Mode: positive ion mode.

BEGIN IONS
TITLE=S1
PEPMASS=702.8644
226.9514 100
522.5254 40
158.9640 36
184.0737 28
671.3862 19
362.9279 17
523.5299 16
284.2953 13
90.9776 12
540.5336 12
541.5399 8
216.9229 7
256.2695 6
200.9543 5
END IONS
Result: Unassigned. Retention time: 10.0 min.

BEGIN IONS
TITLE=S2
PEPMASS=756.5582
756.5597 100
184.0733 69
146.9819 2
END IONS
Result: Not annotated. Retention time: 9.3 min.

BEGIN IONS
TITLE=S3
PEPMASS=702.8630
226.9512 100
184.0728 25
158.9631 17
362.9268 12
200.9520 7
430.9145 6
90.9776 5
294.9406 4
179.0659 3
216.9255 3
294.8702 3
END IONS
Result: Unknown. Retention time: 9.9 min.

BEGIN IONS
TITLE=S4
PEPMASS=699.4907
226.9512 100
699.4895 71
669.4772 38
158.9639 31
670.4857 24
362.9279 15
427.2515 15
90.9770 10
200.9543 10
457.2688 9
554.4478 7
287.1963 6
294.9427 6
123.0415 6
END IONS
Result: No annotation. Retention time: 10.2 min.

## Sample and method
Sample origin: Mus musculus
MS platform: maXis
Study design: Mice on normal chow or a protein restricted diet were gavaged with one of three isotopically labeled conjugated bile acids (Leu-CA, Phe-CA, Tyr-CA). Liver, small intestine and colon were extracted and analysed by LC-MS/MS to follow bile acid metabolism across tissues and diets.
Preparation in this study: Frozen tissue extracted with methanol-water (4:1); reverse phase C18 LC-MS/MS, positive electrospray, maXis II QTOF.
Material: colon
Method: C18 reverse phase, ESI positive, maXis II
Latitude and longitude as deposited: 32.88 N, 117.23 W
Medium: normal chow
Treatment: gavage of labeled Phe-CA
Extract: methanol-water (4:1)
Sex: male
Project: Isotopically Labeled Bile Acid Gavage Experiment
